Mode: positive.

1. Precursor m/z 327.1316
120.081=4; 129.102=3; 162.053=6 = C7H9NNaO2+; 180.063=62 = C7H11NNaO3+; 188.068=3 = C9H11NNaO2+; 198.113=8 = C10H16NO3+; 229.155=14; 263.103=5 = C13H15N2O4+ (C3H5Na lost); 309.145=3; 327.132=100 = C16H20N2NaO4+ (precursor)
Identity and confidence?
Likely formula C16H20N2O4 ([M+Na]+, ion C16H20N2NaO4+). (p = 0.91). tR 3.2 min.

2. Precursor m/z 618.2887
127.087=100 = C6H11N2O+; 129.102=66; 155.082=84 = C7H11N2O2+; 229.155=31 = C11H21N2O3+; 252.135=27 = C12H18N3O3+; 339.166=24; 396.188=25 = C17H26N5O6+; 402.215=27 = C20H28N5O4+; 464.215=40 = C21H30N5O7+; 618.286=48 = C28H40N7O9+ (precursor)
What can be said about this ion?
Ion formula C28H40N7O9+; adduct and structure open. This ion alone may not settle the call. (p = 0.90). tR 2.1 min.

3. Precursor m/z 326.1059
114.037=56 = C5H8NS+; 130.065=66 = C9H8N+; 144.081=51 = C10H10N+; 145.065=31 = C10H9O+; 172.076=92 = C11H10NO+; 190.086=34 = C11H12NO2+; 218.081=100 = C12H12NO3+; 229.155=55; 242.082=48 = C14H12NO3+ (CH8O2S lost); 260.092=57 = C14H14NO4+ (CH6OS lost)
Identity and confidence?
Likely formula C15H19NO5S ([M+H]+, ion C15H20NO5S+). (p = 0.93). tR 3.3 min.

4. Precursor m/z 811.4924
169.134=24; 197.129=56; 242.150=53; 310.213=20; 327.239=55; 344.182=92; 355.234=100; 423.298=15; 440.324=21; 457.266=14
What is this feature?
No confident match or formula. tR 3.6 min.

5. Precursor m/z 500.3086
127.087=27 = C6H11N2O+; 155.082=60 = C7H11N2O2+; 229.155=100 = C11H21N2O3+; 240.171=8 = C12H22N3O2+; 254.150=8 = C12H20N3O3+; 286.176=99 = C13H24N3O4+; 287.180=9; 353.182=10 = C16H25N4O5+; 375.240=9; 387.224=11 = C17H31N4O6+
Best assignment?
Likely formula C23H41N5O7 ([M+H]+, ion C23H42N5O7+). Likely class: Polypeptides. (p = 0.96). tR 2.5 min.

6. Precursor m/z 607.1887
137.023=18 = C7H5O3+; 159.077=97 = C6H11N2O3+; 185.092=51 = C8H13N2O3+; 194.045=31 = C9H8NO4+; 203.103=17 = C8H15N2O4+; 242.114=20 = C10H16N3O4+; 295.093=100 = C13H15N2O6+; 378.130=58 = C17H20N3O7+; 414.151=18 = C17H24N3O9+; 453.162=14
Annotation?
Likely formula C26H30N4O13 ([M+H]+, ion C26H31N4O13+). Likely class: Peptidomimetics. (p = 0.96). tR 3.0 min.
Ranked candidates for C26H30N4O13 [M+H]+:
Bacillibactin C, CC(O)C(NC(=O)CNC(=O)c1cccc(O)c1O)C(=O)OC(C)C(NC(=O)CNC(=O)c1cccc(O)c1O)C(=O)O (44%)
other (56%)

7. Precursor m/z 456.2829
101.071=19 = C4H9N2O+; 169.134=27 = C9H17N2O+; 197.129=37 = C10H17N2O2+; 226.119=54 = C10H16N3O3+; 229.155=78 = C11H21N2O3+; 242.150=30 = C11H20N3O3+; 243.134=24 = C11H19N2O4+; 298.155=20; 357.214=100 = C16H29N4O5+ (C5H9NO lost); 456.282=27 = C21H38N5O6+ (precursor)
Which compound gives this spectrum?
Likely formula C21H37N5O6 ([M+H]+, ion C21H38N5O6+). (p = 0.94). tR 2.5 min.

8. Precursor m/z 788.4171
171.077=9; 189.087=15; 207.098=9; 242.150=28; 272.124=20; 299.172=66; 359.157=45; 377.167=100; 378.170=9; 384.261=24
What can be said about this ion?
No confident match or formula. tR 2.3 min.

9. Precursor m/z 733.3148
127.087=100 = C6H11N2O+; 155.082=71 = C7H11N2O2+; 339.167=27; 396.187=22; 453.210=34; 579.241=57 = C25H35N6O10+; 582.267=29; 600.278=33; 676.294=27 = C30H42N7O11+ (C2H3NO lost); 733.315=55 = C32H45N8O12+ (precursor)
Identity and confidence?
Likely formula C32H44N8O12 ([M+H]+, ion C32H45N8O12+). Likely class: Polypeptides. (p = 0.98). tR 2.0 min.

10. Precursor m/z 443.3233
110.072=14 = C5H8N3+; 120.081=18; 129.102=32; 132.102=17 = C6H14NO2+; 171.149=31 = C9H19N2O+; 185.165=60 = C10H21N2O+; 199.144=42 = C10H19N2O2+; 213.160=100 = C11H21N2O2+; 231.171=50 = C11H23N2O3+; 245.186=51 = C12H25N2O3+
Best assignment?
Likely formula C22H42N4O5 ([M+H]+, ion C22H43N4O5+). (p = 0.94). tR 3.3 min.

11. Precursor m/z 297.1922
110.071=6 = C5H8N3+; 163.123=7 = C10H15N2+; 191.118=100 = C11H15N2O+; 192.121=5; 208.145=36 = C11H18N3O+ (C3H7NO2 lost); 209.129=16 = C11H17N2O2+ (C3H8N2O lost); 226.155=91 = C11H20N3O2+ (C3H5NO lost); 236.140=8 = C12H18N3O2+ (C2H7NO lost); 279.182=46 = C14H23N4O2+ (H2O lost); 297.192=51 = C14H25N4O3+ (precursor)
Best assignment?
Ion formula probably C14H25N4O3+. (p = 0.80). tR 1.2 min.

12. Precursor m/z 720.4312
129.102=28; 230.150=28 = C10H20N3O3+; 279.134=62 = C14H19N2O4+; 311.209=18 = C15H27N4O3+; 329.219=24 = C15H29N4O4+; 341.255=18 = C17H33N4O3+; 369.250=47 = C18H33N4O4+; 414.308=18 = C20H40N5O4+; 442.303=100; 443.305=15
What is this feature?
Likely formula C35H57N7O9 ([M+H]+, ion C35H58N7O9+). (p = 0.90). tR 2.4 min.

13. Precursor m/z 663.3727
185.165=65 = C10H21N2O+; 199.181=45 = C11H23N2O+; 213.160=50 = C11H21N2O2+; 227.176=46 = C12H23N2O2+; 272.125=71 = C11H18N3O5+; 286.140=77 = C12H20N3O5+; 357.214=64; 385.208=100 = C17H29N4O6+; 399.224=49 = C18H31N4O6+; 470.298=34 = C22H40N5O6+
Best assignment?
Likely formula C32H50N6O9 ([M+H]+, ion C32H51N6O9+). (p = 0.95). tR 3.6 min.

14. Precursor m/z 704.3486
129.102=11; 131.118=10 = C6H15N2O+; 201.124=13 = C9H17N2O3+; 217.082=13 = C14H11F2+; 225.124=15 = C11H17N2O3+; 242.150=100 = C11H20N3O3+; 263.088=23; 313.224=10; 341.219=19; 364.135=9
Identity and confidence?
Formula C36H43F2N9O4 ([M+H]+), rings plus double bonds: 19. No structure assigned. tR 1.8 min.

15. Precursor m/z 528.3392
129.102=11; 157.097=16 = C7H13N2O2+; 185.092=29 = C8H13N2O3+; 185.165=15 = C10H21N2O+; 197.129=12 = C10H17N2O2+; 245.186=15 = C12H25N2O3+; 266.150=12 = C13H20N3O3+; 284.161=100 = C13H22N3O4+; 369.250=20 = C18H33N4O4+; 397.245=21 = C19H33N4O5+
Identity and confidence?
Likely formula C25H45N5O7 ([M+H]+, ion C25H46N5O7+). (p = 0.98). tR 3.0 min.

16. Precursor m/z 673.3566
169.134=69 = C9H17N2O+; 197.129=100 = C10H17N2O2+; 213.087=41 = C9H13N2O4+; 312.155=45 = C14H22N3O5+; 328.186=25 = C15H26N3O5+; 362.208=88 = C19H28N3O4+; 409.209=36 = C19H29N4O6+; 480.282=23 = C23H38N5O6+; 574.289=28 = C28H40N5O8+ (C5H9NO lost); 673.355=43 = C33H49N6O9+ (precursor)
Identity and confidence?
Likely formula C33H48N6O9 ([M+H]+, ion C33H49N6O9+). Likely class: Peptidomimetics. (p = 0.99). tR 3.2 min.
Ranked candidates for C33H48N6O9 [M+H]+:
CC(C)C(N)C(=O)N1CCCC1C(=O)NC(CC(=O)O)C(=O)N1CCCC1C(=O)NC(C(=O)NC(Cc1ccccc1)C(=O)O)C(C)C (in silico) (10%)
other (90%)

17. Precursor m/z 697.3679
169.097=9 = C8H13N2O2+; 200.139=6 = C9H18N3O2+; 283.141=100; 284.144=6; 302.150=53 = C16H20N3O3+; 351.204=6; 368.230=36 = C17H30N5O4+; 379.198=10; 396.225=21 = C18H30N5O5+; 465.283=7 = C22H37N6O5+
What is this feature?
Likely formula C34H48N8O8 ([M+H]+, ion C34H49N8O8+). Likely class: Polypeptides. (p = 0.97). tR 3.5 min.
Ranked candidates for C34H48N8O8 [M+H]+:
CCC(C)C(NC(=O)C(CC(N)=O)NC(=O)C(C)NC(=O)C1CCCN1)C(=O)N1CCCC1C(=O)NC(Cc1c[nH]c2ccccc12)C(=O)O (in silico) (17%)
other (83%)

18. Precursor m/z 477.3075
120.081=47; 133.086=5; 166.087=16 = C9H12NO2+; 171.149=20 = C9H19N2O+; 185.165=50 = C10H21N2O+; 199.144=19 = C10H19N2O2+; 213.160=100 = C11H21N2O2+; 214.164=8; 265.155=42 = C14H21N2O3+; 279.171=39 = C15H23N2O3+
Identity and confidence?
Likely formula C25H40N4O5 ([M+H]+, ion C25H41N4O5+). Likely class: Polypeptides. (p = 0.93). tR 3.5 min.
Ranked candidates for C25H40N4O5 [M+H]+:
CC(C)CC(N)C(=O)NC(C(=O)NC(C(=O)NC(Cc1ccccc1)C(=O)O)C(C)C)C(C)C (in silico) (11%)
CCC(C)C(N)C(=O)NC(C(=O)NC(C(=O)NC(Cc1ccccc1)C(=O)O)C(C)C)C(C)C (in silico) (7%)
other (82%)

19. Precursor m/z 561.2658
127.087=21 = C6H11N2O+; 132.066=36 = C5H10NO3+; 143.118=25 = C7H15N2O+; 155.082=30 = C7H11N2O2+; 226.119=32 = C10H16N3O3+; 283.141=22 = C12H19N4O4+; 385.187=21; 402.214=100; 412.199=26 = C21H26N5O4+; 430.209=49 = C21H28N5O5+
Identity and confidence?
Likely formula C26H36N6O8 ([M+H]+, ion C26H37N6O8+). Likely class: Polypeptides. (p = 0.93). tR 2.2 min.

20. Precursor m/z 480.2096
120.081=10; 129.102=9; 136.076=3; 143.082=10 = C6H11N2O2+; 166.087=5 = C9H12NO2+; 171.077=46 = C7H11N2O3+; 189.087=3; 223.108=15 = C11H15N2O3+; 336.156=100 = C16H22N3O5+; 337.159=11
Which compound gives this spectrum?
Likely formula C21H29N5O8 ([M+H]+, ion C21H30N5O8+). Likely class: Carboxylic acids and derivatives. (p = 0.98). tR 1.5 min.
Ranked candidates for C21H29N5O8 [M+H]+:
NCC(=O)NC(CO)C(=O)N1CC(O)CC1C(=O)NCC(=O)NC(Cc1ccccc1)C(=O)O (in silico) (18%)
other (82%)

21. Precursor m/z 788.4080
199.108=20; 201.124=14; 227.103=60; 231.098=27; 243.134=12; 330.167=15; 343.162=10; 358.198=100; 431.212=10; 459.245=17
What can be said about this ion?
No confident match or formula. tR 2.8 min.

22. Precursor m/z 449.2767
120.081=26; 129.102=26; 143.118=70 = C7H15N2O+; 166.086=28 = C9H12NO2+; 171.113=100 = C8H15N2O2+; 199.180=9 = C11H23N2O+; 239.176=14 = C13H23N2O2+; 279.171=91 = C15H23N2O3+; 280.174=8; 284.197=14 = C14H26N3O3+
Best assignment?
Likely formula C23H36N4O5 ([M+H]+, ion C23H37N4O5+). Likely class: Polypeptides. (p = 0.95). tR 3.3 min.

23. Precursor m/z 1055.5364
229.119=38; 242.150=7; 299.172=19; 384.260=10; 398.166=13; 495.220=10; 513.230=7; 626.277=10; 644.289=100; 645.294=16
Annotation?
Unknown. tR 2.5 min.

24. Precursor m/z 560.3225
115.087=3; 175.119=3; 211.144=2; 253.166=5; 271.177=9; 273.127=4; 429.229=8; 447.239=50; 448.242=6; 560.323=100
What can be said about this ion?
Not annotated. tR 3.7 min.

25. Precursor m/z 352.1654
120.081=25; 128.107=100 = C7H14NO+; 130.065=39 = C9H8N+; 132.081=14 = C9H10N+; 144.081=33 = C10H10N+; 158.118=23 = C8H16NO2+; 159.092=71 = C10H11N2+; 170.060=15 = C11H8NO+; 321.181=33; 335.139=59 = C20H19N2O3+ (NH3 lost)
What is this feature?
Ion C20H22N3O3+; neutral C20H21N3O3, RDBE 12; structure open. tR 3.2 min.

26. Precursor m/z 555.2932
110.071=56 = C5H8N3+; 136.076=100 = C8H10NO+; 137.079=6; 182.081=8 = C9H12NO3+; 211.108=9 = C10H15N2O3+; 229.155=13 = C11H21N2O3+; 263.139=15 = C14H19N2O3+; 293.161=32 = C14H21N4O3+; 326.208=26 = C16H28N3O4+; 327.211=7
Identity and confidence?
Likely formula C28H38N6O6 ([M+H]+, ion C28H39N6O6+). Likely class: Polypeptides. (p = 0.98). tR 3.3 min.

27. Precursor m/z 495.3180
120.081=8; 126.055=14 = C6H8NO2+; 129.102=8; 142.123=53 = C8H16NO+; 229.155=31 = C11H21N2O3+; 231.098=8 = C9H15N2O5+; 239.176=16 = C13H23N2O2+; 267.171=13 = C14H23N2O3+; 326.208=100 = C16H28N3O4+; 327.211=8
Which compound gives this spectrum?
Likely formula C25H42N4O6 ([M+H]+, ion C25H43N4O6+). Likely class: Polypeptides. (p = 0.94). tR 3.1 min.

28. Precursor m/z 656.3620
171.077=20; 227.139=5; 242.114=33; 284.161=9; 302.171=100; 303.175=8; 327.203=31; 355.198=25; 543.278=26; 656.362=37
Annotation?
Unassigned. tR 2.6 min.

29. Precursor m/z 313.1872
169.134=22 = C9H17N2O+; 180.088=30; 194.129=59 = C10H16N3O+; 206.129=74 = C11H16N3O+; 224.140=36 = C11H18N3O2+ (C3H7NO2 lost); 242.150=27 = C11H20N3O3+ (C3H5NO lost); 252.135=26 = C12H18N3O3+ (C2H7NO lost); 265.166=53 = C13H21N4O2+ (CH4O2 lost); 277.166=81 = C14H21N4O2+ (2 H2O lost); 295.177=100 = C14H23N4O3+ (H2O lost)
Which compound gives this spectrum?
Likely formula C14H24N4O4 ([M+H]+, ion C14H25N4O4+). Likely class: Carboxylic acids and derivatives. (p = 0.89). tR 0.7 min.

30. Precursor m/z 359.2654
110.071=6 = C5H8N3+; 116.071=6 = C5H10NO2+; 120.081=9; 129.102=100; 136.076=6 = C8H10NO+; 183.149=11 = C10H19N2O+; 211.144=7 = C11H19N2O2+; 228.171=11 = C11H22N3O2+; 231.171=6 = C11H23N2O3+; 359.265=28 = C17H35N4O4+ (precursor)
What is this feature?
Likely formula C17H34N4O4 ([M+H]+, ion C17H35N4O4+). Likely class: Polypeptides. (p = 0.93). tR 1.9 min.

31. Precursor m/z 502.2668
129.102=52; 159.092=90 = C10H11N2+; 183.149=93 = C10H19N2O+; 197.129=40 = C10H17N2O2+; 211.145=71 = C11H19N2O2+; 243.134=63 = C11H19N2O4+; 275.103=67 = C14H15N2O4+; 284.140=100 = C16H18N3O2+; 389.183=99 = C19H25N4O5+; 502.268=42 = C25H36N5O6+ (precursor)
Best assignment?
Likely formula C25H35N5O6 ([M+H]+, ion C25H36N5O6+). Likely class: Polypeptides. (p = 1.00). tR 3.0 min.

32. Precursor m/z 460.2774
129.102=28; 143.118=53 = C7H15N2O+; 171.113=67 = C8H15N2O2+; 187.144=57 = C9H19N2O2+; 189.124=27 = C8H17N2O3+; 215.139=70 = C10H19N2O3+; 246.145=23 = C10H20N3O4+; 254.150=100 = C12H20N3O3+; 272.161=70 = C12H22N3O4+; 357.250=47 = C17H33N4O4+
Which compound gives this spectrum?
Likely formula C20H37N5O7 ([M+H]+, ion C20H38N5O7+). Likely class: Polypeptides. (p = 0.99). tR 2.1 min.

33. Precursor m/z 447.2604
120.081=36; 129.102=11; 183.149=33 = C10H19N2O+; 211.144=36 = C11H19N2O2+; 217.134=32 = C13H17N2O+; 237.124=31 = C12H17N2O3+; 245.129=51 = C14H17N2O2+; 334.177=100 = C17H24N3O4+; 335.180=12; 447.261=20 = C23H35N4O5+ (precursor)
Best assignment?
Likely formula C23H34N4O5 ([M+H]+, ion C23H35N4O5+). Likely class: Polypeptides. (p = 0.98). tR 2.8 min.

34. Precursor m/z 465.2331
102.055=40 = C4H8NO2+; 120.081=100; 129.102=54; 166.086=47 = C9H12NO2+; 171.113=63 = C8H15N2O2+; 187.071=40 = C7H11N2O4+; 213.124=20 = C10H17N2O3+; 231.113=21 = C13H15N2O2+; 277.119=71 = C14H17N2O4+; 300.156=23 = C13H22N3O5+
What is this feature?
Likely formula C22H32N4O7 ([M+H]+, ion C22H33N4O7+). Likely class: Polypeptides. (p = 0.97). tR 2.6 min.

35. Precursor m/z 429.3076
120.081=18; 129.102=20; 132.102=11 = C6H14NO2+; 157.134=39 = C8H17N2O+; 185.129=100 = C9H17N2O2+; 198.076=13 = C9H12NO4+; 199.180=14 = C11H23N2O+; 245.186=63 = C12H25N2O3+; 253.191=11 = C14H25N2O2+; 298.213=11 = C15H28N3O3+
What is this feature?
Likely formula C21H40N4O5 ([M+H]+, ion C21H41N4O5+). Likely class: Polypeptides. (p = 0.95). tR 3.3 min.

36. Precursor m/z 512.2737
127.087=36 = C6H11N2O+; 129.102=31; 155.082=65 = C7H11N2O2+; 183.149=17 = C10H19N2O+; 227.139=21 = C11H19N2O3+; 229.119=100 = C10H17N2O4+; 286.140=36 = C12H20N3O5+; 301.151=19 = C12H21N4O5+; 399.188=56 = C17H27N4O7+; 512.272=64 = C23H38N5O8+ (precursor)
Which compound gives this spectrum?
Likely formula C23H37N5O8 ([M+H]+, ion C23H38N5O8+). (p = 0.93). tR 1.5 min.

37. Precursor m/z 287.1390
107.049=11 = C7H7O+; 120.081=13; 163.087=10 = C9H11N2O+; 181.097=19 = C9H13N2O2+; 219.150=9; 241.134=38 = C15H17N2O+ (CH2O2 lost); 243.150=100 = C15H19N2O+ (CO2 lost); 247.144=39; 269.129=17 = C16H17N2O2+ (H2O lost); 287.139=71 = C16H19N2O3+ (precursor)
Annotation?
Likely formula C16H18N2O3 ([M+H]+, ion C16H19N2O3+). (p = 0.87). tR 3.4 min.

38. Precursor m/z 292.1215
120.081=14; 138.091=17 = C8H12NO+; 144.048=15 = C6H10NOS+; 154.086=27 = C8H12NO2+; 164.107=100 = C10H14NO+; 172.097=20 = C8H14NO3+; 184.097=29 = C9H14NO3+; 208.097=17 = C11H14NO3+ (CH8O2S lost); 226.108=55 = C11H16NO4+ (CH6OS lost); 227.939=19
Identity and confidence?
Ion formula probably C12H22NO5S+. (p = 0.81). tR 3.2 min.

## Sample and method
Species: Bacillus sp. BC15
Mass spectrometer: Q Exactive
Run details: method: C18 reverse phase, positive mode, Q Exactive; strain: Bacillus sp. BC15; extract: methanol-water (1:1); material: culture supernatant; medium: R2A
Data set: Populus trees 153 microbial isolates
